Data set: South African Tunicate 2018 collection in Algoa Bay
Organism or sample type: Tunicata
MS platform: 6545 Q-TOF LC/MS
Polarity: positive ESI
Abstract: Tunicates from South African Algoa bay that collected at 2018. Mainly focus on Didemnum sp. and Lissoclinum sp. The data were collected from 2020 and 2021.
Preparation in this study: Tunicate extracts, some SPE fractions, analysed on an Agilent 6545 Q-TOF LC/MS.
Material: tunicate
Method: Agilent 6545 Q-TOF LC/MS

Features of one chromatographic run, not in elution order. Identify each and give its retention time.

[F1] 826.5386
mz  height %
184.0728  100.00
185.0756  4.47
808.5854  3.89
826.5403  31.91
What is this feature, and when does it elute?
Lipid: PC 40:10 (C48H76NO8P, [M+H]+). Retention time: 526 s.

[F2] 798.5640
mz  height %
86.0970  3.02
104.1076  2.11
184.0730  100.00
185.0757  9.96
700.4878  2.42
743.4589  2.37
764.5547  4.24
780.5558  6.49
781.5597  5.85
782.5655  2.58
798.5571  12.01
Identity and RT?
Lipid PC 36:4;O (C44H80NO9P, [M+H]+); chains and positions are not fixed. (p = 0.92). Retention time: 527 s.
Peak assignments: 780.5558 C44H79NO8P+ (H2O lost); 798.5571 C44H81NO9P+ (precursor)

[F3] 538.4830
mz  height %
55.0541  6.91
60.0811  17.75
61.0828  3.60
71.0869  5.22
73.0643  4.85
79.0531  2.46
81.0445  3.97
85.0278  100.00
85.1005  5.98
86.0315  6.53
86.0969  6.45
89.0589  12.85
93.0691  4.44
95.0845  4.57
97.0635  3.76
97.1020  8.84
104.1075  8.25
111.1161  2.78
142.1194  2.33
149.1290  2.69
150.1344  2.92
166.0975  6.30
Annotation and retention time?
Ion formula C33H64NO4+; adduct and structure open. (p = 0.98). Retention time: 446 s.
Peak assignments: 55.0541 C4H7+; 60.0811 C3H10N+; 73.0643 C4H9O+; 85.0278 C4H5O2+; 85.1005 C6H13+; 86.0969 C5H12N+; 93.0691 C7H9+; 97.1020 C7H13+; 104.1075 C5H14NO+

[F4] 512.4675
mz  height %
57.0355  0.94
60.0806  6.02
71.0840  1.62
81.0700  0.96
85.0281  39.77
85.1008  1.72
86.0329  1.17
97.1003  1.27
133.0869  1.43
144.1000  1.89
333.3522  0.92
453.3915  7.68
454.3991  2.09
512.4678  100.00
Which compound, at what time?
Fragments are those of a acylcarnitine. Mass fits CAR 24:0, C31H61NO4, as [M+H]+. Retention time: 432 s.
Peak assignments: 60.0806 C3H10N+; 85.0281 C4H5O2+; 85.1008 C6H13+; 453.3915 C28H53O4+ (C3H9N lost); 512.4678 C31H62NO4+ (precursor)

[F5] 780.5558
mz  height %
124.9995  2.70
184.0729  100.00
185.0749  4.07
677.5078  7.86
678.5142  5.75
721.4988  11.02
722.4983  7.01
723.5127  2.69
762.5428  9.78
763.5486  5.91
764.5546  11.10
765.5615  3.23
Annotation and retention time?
Fragments are those of a phosphatidylcholine. Mass fits PC 36:5, C44H78NO8P, as [M+H]+. Only the total of carbons and double bonds is known. Retention time: 498 s.
Peak assignments: 677.5078 C37H74O8P+; 762.5428 C44H77NO7P+ (H2O lost)

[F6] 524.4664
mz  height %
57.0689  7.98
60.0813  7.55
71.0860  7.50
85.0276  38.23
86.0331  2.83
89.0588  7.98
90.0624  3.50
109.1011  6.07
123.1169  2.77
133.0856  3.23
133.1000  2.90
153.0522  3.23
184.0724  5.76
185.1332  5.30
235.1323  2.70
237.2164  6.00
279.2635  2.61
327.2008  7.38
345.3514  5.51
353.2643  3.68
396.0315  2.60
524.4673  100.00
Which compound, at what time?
[M+H]+ of CAR 25:1, C32H61NO4 (rule-based lipid annotation). The chain is known only by its carbons and double bonds. Retention time: 418 s.
Peak assignments: 57.0689 C4H9+; 60.0813 C3H10N+; 71.0860 C5H11+; 85.0276 C4H5O2+; 109.1011 C8H13+; 123.1169 C9H15+; 185.1332 C14H17+; 235.1323 C14H19O3+; 345.3514 C25H45+; 524.4673 C32H62NO4+ (precursor)

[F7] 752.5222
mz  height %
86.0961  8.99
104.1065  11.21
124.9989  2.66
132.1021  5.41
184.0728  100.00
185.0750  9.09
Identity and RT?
Level 3: PC 34:5 | C42H74NO8P | [M+H]+. Retention time: 549 s.
Peak assignments: 86.0961 C5H12N+; 104.1065 C5H14NO+; 132.1021 C6H14NO2+

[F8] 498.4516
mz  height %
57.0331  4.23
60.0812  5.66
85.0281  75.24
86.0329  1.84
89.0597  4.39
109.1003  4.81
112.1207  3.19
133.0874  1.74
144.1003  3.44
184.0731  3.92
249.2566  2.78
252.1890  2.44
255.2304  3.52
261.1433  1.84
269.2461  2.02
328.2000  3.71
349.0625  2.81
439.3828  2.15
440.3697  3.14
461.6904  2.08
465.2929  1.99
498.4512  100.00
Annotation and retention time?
Ion formula C30H60NO4+; adduct and structure open. (p = 1.00). Retention time: 404 s.
Peak assignments: 57.0331 C3H5O+; 60.0812 C3H10N+; 85.0281 C4H5O2+; 109.1003 C8H13+; 255.2304 C16H31O2+; 498.4512 C30H60NO4+ (precursor)

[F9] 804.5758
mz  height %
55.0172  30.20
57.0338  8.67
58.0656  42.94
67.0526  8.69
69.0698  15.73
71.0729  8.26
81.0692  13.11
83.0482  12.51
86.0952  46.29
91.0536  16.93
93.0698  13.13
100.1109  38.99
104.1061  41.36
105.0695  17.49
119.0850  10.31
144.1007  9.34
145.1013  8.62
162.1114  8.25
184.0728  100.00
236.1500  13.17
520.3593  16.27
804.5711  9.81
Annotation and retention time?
DGTS 40:10, C50H77NO7, [M+H]+; DGTS or DGTA betaine lipid by its class-specific fragments. Retention time: 447 s.
Peak assignments: 55.0172 C3H3O+; 57.0338 C3H5O+; 58.0656 C3H8N+; 69.0698 C5H9+; 81.0692 C6H9+; 83.0482 C5H7O+; 91.0536 C7H7+; 93.0698 C7H9+; 105.0695 C8H9+; 119.0850 C9H11+; 145.1013 C11H13+; 236.1500 C10H22NO5+; 804.5711 C50H78NO7+ (precursor)

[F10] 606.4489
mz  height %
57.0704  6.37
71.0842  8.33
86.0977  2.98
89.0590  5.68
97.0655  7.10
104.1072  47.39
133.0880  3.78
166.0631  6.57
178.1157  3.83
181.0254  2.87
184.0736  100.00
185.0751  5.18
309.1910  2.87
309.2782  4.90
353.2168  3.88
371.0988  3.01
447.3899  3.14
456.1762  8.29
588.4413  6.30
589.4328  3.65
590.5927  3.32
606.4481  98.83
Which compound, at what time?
LPC 24:1, C32H64NO7P, [M+H]+; lysophosphatidylcholine by its class-specific fragments. Retention time: 454 s.
Peak assignments: 57.0704 C4H9+; 97.0655 C6H9O+; 104.1072 C5H14NO+; 166.0631 C5H13NO3P+; 309.2782 C20H37O2+; 588.4413 C32H63NO6P+ (H2O lost); 606.4481 C32H65NO7P+ (precursor)

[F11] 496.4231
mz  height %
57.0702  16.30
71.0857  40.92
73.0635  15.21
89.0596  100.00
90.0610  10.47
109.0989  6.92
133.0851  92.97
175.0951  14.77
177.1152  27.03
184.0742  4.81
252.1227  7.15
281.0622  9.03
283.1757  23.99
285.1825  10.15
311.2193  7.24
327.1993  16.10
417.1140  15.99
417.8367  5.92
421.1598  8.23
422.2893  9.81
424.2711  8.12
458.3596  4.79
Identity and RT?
Ion formula C26H58NO7+; adduct and structure open. (p = 0.99). Retention time: 371 s.
Peak assignments: 57.0702 C4H9+; 71.0857 C5H11+; 177.1152 C11H15NO+•; 283.1757 C12H27O7+

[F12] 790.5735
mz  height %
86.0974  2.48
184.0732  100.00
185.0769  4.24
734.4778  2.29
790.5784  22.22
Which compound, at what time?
Level 3: PC O-38:7 | C46H80NO7P | [M+H]+. Retention time: 546 s.

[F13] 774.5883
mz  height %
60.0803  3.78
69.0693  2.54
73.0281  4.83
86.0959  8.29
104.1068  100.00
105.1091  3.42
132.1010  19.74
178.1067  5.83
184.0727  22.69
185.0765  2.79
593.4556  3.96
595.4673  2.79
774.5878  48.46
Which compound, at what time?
Best ion formula, uncertain: C46H80NO8+. Retention time: 496 s.
Peak assignments: 73.0281 C3H5O2+; 86.0959 C5H12N+; 104.1068 C5H14NO+; 132.1010 C6H14NO2+; 178.1067 C7H16NO4+; 774.5878 C46H80NO8+ (precursor)

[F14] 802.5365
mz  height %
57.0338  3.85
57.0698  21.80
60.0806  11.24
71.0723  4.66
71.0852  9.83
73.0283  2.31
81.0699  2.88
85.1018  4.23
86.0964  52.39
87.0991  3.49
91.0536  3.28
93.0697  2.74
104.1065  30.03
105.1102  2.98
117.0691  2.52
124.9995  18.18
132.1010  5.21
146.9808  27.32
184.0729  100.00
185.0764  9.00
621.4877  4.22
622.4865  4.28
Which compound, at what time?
Ion formula C44H78NNaO8P+; adduct and structure open. (p = 0.97). Retention time: 537 s.
Peak assignments: 57.0698 C4H9+; 60.0806 C3H10N+; 71.0852 C5H11+; 85.1018 C6H13+; 86.0964 C5H12N+; 104.1065 C5H14NO+; 132.1010 C6H14NO2+; 146.9808 C2H5NaO4P+

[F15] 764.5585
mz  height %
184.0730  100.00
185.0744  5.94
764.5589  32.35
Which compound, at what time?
Level 3: PC O-36:6 | C44H78NO7P | [M+H]+. Retention time: 520 s.

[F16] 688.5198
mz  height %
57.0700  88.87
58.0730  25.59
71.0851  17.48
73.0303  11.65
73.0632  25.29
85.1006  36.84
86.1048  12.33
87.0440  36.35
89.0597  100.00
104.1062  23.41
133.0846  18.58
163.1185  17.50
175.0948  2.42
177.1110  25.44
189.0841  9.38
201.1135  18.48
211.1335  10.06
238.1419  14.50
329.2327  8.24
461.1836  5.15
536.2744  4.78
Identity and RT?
Ion formula C34H74NO12+; adduct and structure open. (p = 0.99). Retention time: 307 s.
Peak assignments: 57.0700 C4H9+; 71.0851 C5H11+; 85.1006 C6H13+; 87.0440 C4H7O2+; 89.0597 C4H9O2+; 211.1335 C12H19O3+; 329.2327 C18H33O5+

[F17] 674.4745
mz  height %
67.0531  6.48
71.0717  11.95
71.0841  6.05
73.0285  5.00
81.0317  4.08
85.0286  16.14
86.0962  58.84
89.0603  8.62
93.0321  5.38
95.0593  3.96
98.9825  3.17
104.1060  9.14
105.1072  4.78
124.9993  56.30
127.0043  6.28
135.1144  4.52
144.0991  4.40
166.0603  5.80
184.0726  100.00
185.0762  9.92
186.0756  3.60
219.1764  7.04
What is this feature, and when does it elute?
PC 28:2, C36H68NO8P, [M+H]+; phosphatidylcholine by its class-specific fragments. Retention time: 407 s.
Peak assignments: 73.0285 C3H5O2+; 85.0286 C4H5O2+; 86.0962 C5H12N+; 104.1060 C5H14NO+; 124.9993 C2H6O4P+

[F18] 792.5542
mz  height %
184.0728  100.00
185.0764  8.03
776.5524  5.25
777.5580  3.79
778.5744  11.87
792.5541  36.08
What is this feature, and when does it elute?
Ion formula C45H79NO8P+; adduct and structure open. Likely class: Glycerophospholipids. (p = 0.97). Retention time: 537 s.

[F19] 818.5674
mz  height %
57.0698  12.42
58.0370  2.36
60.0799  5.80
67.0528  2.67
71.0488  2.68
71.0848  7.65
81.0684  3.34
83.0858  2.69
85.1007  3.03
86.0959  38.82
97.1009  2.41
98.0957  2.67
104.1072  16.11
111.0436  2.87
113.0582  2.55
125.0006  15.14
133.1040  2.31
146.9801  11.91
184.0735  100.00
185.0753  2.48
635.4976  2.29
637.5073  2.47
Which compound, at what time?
Ion formula C45H82NNaO8P+; adduct and structure open. Likely class: Glycerophospholipids. (p = 0.97). Retention time: 563 s.
Peak assignments: 57.0698 C4H9+; 60.0799 C3H10N+; 71.0848 C5H11+; 86.0959 C5H12N+; 104.1072 C5H14NO+

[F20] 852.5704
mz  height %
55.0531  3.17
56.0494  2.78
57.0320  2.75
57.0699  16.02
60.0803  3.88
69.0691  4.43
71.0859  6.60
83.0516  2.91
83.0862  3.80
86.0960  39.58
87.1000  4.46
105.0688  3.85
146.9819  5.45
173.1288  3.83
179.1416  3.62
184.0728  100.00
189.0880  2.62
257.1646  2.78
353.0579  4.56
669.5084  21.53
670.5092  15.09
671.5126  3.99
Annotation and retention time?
Ion formula C45H84NNaO10P+; adduct and structure open. Likely class: Glycerophospholipids. (p = 0.92). Retention time: 430 s.
Peak assignments: 57.0699 C4H9+; 69.0691 C5H9+; 71.0859 C5H11+; 86.0960 C5H12N+; 146.9819 C2H5NaO4P+

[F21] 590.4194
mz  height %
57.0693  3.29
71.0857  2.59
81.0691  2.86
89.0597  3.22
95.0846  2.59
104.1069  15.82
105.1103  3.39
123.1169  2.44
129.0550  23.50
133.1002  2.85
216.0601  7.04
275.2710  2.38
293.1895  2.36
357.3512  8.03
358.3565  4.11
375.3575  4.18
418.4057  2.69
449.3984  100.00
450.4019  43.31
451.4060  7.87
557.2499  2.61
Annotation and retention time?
C31H61NO7P+; most likely C31H60NO7P as [M+H]+. No structure assigned. (p = 0.91). Retention time: 478 s.
Peak assignments: 104.1069 C5H14NO+; 129.0550 C6H9O3+; 357.3512 C26H45+; 449.3984 C29H53O3+

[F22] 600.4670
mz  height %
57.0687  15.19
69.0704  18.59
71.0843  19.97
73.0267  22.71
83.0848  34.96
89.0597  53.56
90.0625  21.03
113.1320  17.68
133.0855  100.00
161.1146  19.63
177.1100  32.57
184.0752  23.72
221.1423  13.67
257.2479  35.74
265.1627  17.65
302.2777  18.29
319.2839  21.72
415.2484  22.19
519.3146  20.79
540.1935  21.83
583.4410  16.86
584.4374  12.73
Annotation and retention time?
Ion formula C30H66NO10+; adduct and structure open. (p = 1.00). Retention time: 338 s.
Peak assignments: 69.0704 C5H9+; 83.0848 C6H11+; 89.0597 C4H9O2+; 113.1320 C8H17+; 133.0855 C6H13O3+; 257.2479 C16H33O2+; 319.2839 C18H39O4+; 583.4410 C30H63O10+ (NH3 lost); 584.4374 C29H62NO10+ (CH4 lost)

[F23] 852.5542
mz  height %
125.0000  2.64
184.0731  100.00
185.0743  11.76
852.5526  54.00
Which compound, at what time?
[M+H]+ of PC 42:11, C50H78NO8P (rule-based lipid annotation). Retention time: 548 s.

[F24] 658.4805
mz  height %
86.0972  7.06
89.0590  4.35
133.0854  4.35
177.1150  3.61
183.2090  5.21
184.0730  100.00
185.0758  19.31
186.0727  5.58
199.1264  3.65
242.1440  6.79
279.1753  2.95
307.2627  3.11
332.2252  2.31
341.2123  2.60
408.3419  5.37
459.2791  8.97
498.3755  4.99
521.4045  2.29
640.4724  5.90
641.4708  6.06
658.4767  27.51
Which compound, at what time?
Level 3: PC O-28:3 | C36H68NO7P | [M+H]+. Retention time: 499 s.
Peak assignments: 86.0972 C5H12N+; 640.4724 C36H67NO6P+ (H2O lost); 658.4767 C36H69NO7P+ (precursor)

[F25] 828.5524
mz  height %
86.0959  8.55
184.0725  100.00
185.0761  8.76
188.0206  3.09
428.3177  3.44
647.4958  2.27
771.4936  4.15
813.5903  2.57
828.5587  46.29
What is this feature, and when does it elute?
Lipid: PC 40:9 (C48H78NO8P, [M+H]+). Sum composition; the individual chains are not resolved. Retention time: 572 s.
Peak assignments: 86.0959 C5H12N+; 771.4936 C45H72O8P+ (C3H7N lost); 828.5587 C48H79NO8P+ (precursor)
